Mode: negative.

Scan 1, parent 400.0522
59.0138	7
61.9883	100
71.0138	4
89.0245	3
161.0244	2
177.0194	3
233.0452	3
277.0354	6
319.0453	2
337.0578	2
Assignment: Best ion formula, uncertain: C15H14NO12-. Confidence 0.57. Collision energy 27.5.
Annotated peaks: 277.0354: C13H9O7- | 59.0138: C2H3O2-

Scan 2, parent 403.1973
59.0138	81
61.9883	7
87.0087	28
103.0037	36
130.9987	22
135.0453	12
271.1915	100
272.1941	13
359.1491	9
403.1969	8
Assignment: Ion formula C19H31O9-; adduct and structure open. Confidence 0.99. Collision energy 27.5.
Annotated peaks: 403.1969: C19H31O9- (precursor) | 271.1915: C15H27O4- | 135.0453: C8H7O2- | 130.9987: C4H3O5- | 103.0037: C3H3O4- | 87.0087: C3H3O3- | 59.0138: C2H3O2-

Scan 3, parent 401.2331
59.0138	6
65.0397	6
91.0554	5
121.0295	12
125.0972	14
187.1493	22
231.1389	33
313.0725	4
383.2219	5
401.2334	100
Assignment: Likely formula C24H34O5 ([M-H]-, ion C24H33O5-). Confidence 0.97. Collision energy 27.5.
Annotated peaks: 401.2334: C24H33O5- (precursor) | 231.1389: C15H19O2- | 187.1493: C14H19- | 125.0972: C8H13O- | 121.0295: C7H5O2- | 91.0554: C7H7- | 65.0397: C5H5- | 59.0138: C2H3O2-

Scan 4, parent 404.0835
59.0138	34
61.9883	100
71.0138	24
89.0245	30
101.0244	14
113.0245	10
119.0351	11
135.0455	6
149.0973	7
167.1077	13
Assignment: Precursor ion composition C15H18NO12-; no structure assigned. Collision energy 27.5.
Annotated peaks: 167.1077: C10H15O2- | 149.0973: C10H13O- | 135.0455: C8H7O2- | 119.0351: C4H7O4- | 113.0245: C5H5O3- | 101.0244: C4H5O3- | 89.0245: C3H5O3- | 71.0138: C3H3O2- | 59.0138: C2H3O2-

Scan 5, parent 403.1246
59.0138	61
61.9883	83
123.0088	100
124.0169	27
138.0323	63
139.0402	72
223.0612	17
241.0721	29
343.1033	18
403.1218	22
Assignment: Ion formula C17H23O11-; adduct and structure open. Confidence 1.00. Collision energy 27.5.
Annotated peaks: 403.1218: C17H23O11- (precursor) | 241.0721: C11H13O6- | 223.0612: C11H11O5- | 139.0402: C7H7O3- | 138.0323: C7H6O3-• | 124.0169: C6H4O3-• | 59.0138: C2H3O2-

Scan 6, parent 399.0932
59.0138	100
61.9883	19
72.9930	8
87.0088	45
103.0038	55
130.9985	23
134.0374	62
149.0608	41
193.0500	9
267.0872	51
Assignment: Ion formula C17H19O11-; adduct and structure open. Confidence 1.00. Collision energy 27.5.
Annotated peaks: 267.0872: C13H15O6- | 149.0608: C9H9O2- | 134.0374: C8H6O2-• | 130.9985: C4H3O5- | 103.0038: C3H3O4- | 87.0088: C3H3O3- | 72.9930: C2HO3- | 59.0138: C2H3O2-

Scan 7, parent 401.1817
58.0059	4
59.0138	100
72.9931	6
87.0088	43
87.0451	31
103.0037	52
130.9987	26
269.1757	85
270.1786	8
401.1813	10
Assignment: Ion formula C19H29O9-; adduct and structure open. Confidence 1.00. Collision energy 27.5.
Annotated peaks: 401.1813: C19H29O9- (precursor) | 269.1757: C15H25O4- | 130.9987: C4H3O5- | 103.0037: C3H3O4- | 87.0451: C4H7O2- | 87.0088: C3H3O3- | 72.9931: C2HO3- | 59.0138: C2H3O2-

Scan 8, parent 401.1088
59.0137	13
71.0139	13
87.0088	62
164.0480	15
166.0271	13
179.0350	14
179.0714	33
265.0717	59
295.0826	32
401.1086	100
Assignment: Ion formula C17H21O11-; adduct and structure open. Confidence 1.00. Collision energy 27.5.
Annotated peaks: 401.1086: C17H21O11- (precursor) | 295.0826: C14H15O7- | 265.0717: C13H13O6- | 179.0714: C10H11O3- | 179.0350: C9H7O4- | 166.0271: C8H6O4-• | 164.0480: C9H8O3-• | 87.0088: C3H3O3- | 71.0139: C3H3O2- | 59.0137: C2H3O2-

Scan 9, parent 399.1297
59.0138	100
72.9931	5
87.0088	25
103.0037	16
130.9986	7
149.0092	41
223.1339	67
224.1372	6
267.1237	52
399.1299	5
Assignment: Likely formula C18H24O10 ([M-H]-, ion C18H23O10-). Confidence 0.95. Collision energy 27.5.
Annotated peaks: 399.1299: C18H23O10- (precursor) | 267.1237: C14H19O5- | 223.1339: C13H19O3- | 149.0092: C4H5O6- | 130.9986: C4H3O5- | 103.0037: C3H3O4- | 87.0088: C3H3O3- | 72.9931: C2HO3- | 59.0138: C2H3O2-

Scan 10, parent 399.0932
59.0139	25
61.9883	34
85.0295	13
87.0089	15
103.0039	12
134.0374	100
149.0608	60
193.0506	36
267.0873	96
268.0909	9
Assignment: Ion formula C17H19O11-; adduct and structure open. Confidence 1.00. Collision energy 27.5.
Annotated peaks: 267.0873: C13H15O6- | 193.0506: C10H9O4- | 149.0608: C9H9O2- | 134.0374: C8H6O2-• | 103.0039: C3H3O4- | 87.0089: C3H3O3- | 85.0295: C4H5O2- | 59.0139: C2H3O2-

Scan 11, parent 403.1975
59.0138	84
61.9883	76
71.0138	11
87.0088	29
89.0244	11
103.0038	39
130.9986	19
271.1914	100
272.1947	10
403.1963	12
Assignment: Ion formula C19H31O9-; adduct and structure open. Confidence 0.99. Collision energy 27.5.
Annotated peaks: 403.1963: C19H31O9- (precursor) | 271.1914: C15H27O4- | 130.9986: C4H3O5- | 103.0038: C3H3O4- | 89.0244: C3H5O3- | 87.0088: C3H3O3- | 71.0138: C3H3O2- | 59.0138: C2H3O2-

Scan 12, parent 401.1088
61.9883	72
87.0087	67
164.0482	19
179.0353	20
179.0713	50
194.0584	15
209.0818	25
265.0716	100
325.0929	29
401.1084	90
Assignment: Ion formula C17H21O11-; adduct and structure open. Confidence 1.00. Collision energy 27.5.
Annotated peaks: 401.1084: C17H21O11- (precursor) | 325.0929: C15H17O8- (loss of C2H4O3) | 265.0716: C13H13O6- | 209.0818: C11H13O4- | 194.0584: C10H10O4-• | 179.0713: C10H11O3- | 179.0353: C9H7O4- | 164.0482: C9H8O3-• | 87.0087: C3H3O3-

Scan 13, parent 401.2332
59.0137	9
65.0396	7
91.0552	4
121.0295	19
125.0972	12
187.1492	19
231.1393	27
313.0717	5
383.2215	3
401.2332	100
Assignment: Likely formula C24H34O5 ([M-H]-, ion C24H33O5-). Confidence 0.97. Collision energy 27.5.
Annotated peaks: 401.2332: C24H33O5- (precursor) | 231.1393: C15H19O2- | 187.1492: C14H19- | 125.0972: C8H13O- | 121.0295: C7H5O2- | 91.0552: C7H7- | 65.0396: C5H5- | 59.0137: C2H3O2-

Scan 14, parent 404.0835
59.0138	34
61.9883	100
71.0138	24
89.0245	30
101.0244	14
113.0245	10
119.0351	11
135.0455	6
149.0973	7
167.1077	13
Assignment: Formula only (level 4): ion C15H18NO12-; adduct uncertain. Collision energy 27.5.
Annotated peaks: 167.1077: C10H15O2- | 149.0973: C10H13O- | 135.0455: C8H7O2- | 119.0351: C4H7O4- | 113.0245: C5H5O3- | 101.0244: C4H5O3- | 89.0245: C3H5O3- | 71.0138: C3H3O2- | 59.0138: C2H3O2-

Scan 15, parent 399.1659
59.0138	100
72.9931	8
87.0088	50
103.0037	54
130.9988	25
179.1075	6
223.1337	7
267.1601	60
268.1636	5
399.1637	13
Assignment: Ion formula C19H27O9-; adduct and structure open. Confidence 0.98. Collision energy 27.5.
Annotated peaks: 399.1637: C19H27O9- (precursor) | 267.1601: C15H23O4- | 223.1337: C13H19O3- | 179.1075: C11H15O2- | 130.9988: C4H3O5- | 103.0037: C3H3O4- | 87.0088: C3H3O3- | 72.9931: C2HO3- | 59.0138: C2H3O2-

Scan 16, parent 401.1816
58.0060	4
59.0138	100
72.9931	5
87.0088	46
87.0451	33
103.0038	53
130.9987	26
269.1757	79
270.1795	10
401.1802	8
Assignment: Ion formula C19H29O9-; adduct and structure open. Confidence 1.00. Collision energy 27.5.
Annotated peaks: 401.1802: C19H29O9- (precursor) | 269.1757: C15H25O4- | 130.9987: C4H3O5- | 103.0038: C3H3O4- | 87.0451: C4H7O2- | 87.0088: C3H3O3- | 72.9931: C2HO3- | 59.0138: C2H3O2-

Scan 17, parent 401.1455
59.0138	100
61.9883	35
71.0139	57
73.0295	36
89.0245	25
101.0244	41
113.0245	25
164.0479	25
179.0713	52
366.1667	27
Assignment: Ion formula C18H25O10-; adduct and structure open. Confidence 1.00. Collision energy 27.5.
Annotated peaks: 179.0713: C10H11O3- | 164.0479: C9H8O3-• | 113.0245: C5H5O3- | 101.0244: C4H5O3- | 89.0245: C3H5O3- | 73.0295: C3H5O2- | 71.0139: C3H3O2- | 59.0138: C2H3O2-

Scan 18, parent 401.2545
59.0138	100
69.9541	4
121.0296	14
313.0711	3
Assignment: Ion formula C21H37O7-; adduct and structure open. Confidence 0.98. Collision energy 27.5.
Annotated peaks: 121.0296: C7H5O2- | 59.0138: C2H3O2-

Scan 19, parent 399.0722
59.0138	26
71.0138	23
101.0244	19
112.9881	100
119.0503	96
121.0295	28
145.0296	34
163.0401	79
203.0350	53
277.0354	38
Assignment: Likely formula C20H16O9 ([M-H]-, ion C20H15O9-). Confidence 0.96. Collision energy 27.5.
Annotated peaks: 277.0354: C13H9O7- | 203.0350: C11H7O4- | 163.0401: C9H7O3- | 145.0296: C9H5O2- | 121.0295: C7H5O2- | 119.0503: C8H7O- | 112.9881: C4HO4- | 101.0244: C4H5O3- | 71.0138: C3H3O2- | 59.0138: C2H3O2-

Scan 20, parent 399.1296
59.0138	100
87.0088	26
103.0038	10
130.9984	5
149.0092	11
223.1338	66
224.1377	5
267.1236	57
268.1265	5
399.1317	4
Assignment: Likely formula C18H24O10 ([M-H]-, ion C18H23O10-). Confidence 0.95. Collision energy 27.5.
Annotated peaks: 399.1317: C18H23O10- (precursor) | 267.1236: C14H19O5- | 223.1338: C13H19O3- | 149.0092: C4H5O6- | 130.9984: C4H3O5- | 103.0038: C3H3O4- | 87.0088: C3H3O3- | 59.0138: C2H3O2-

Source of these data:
Study organism: Pterocarpus macrocarpus
MS platform: Q Exactive
Project: Reference metabolome of Pterocarpus macrocarpus, several tissues, redundant spectra removed
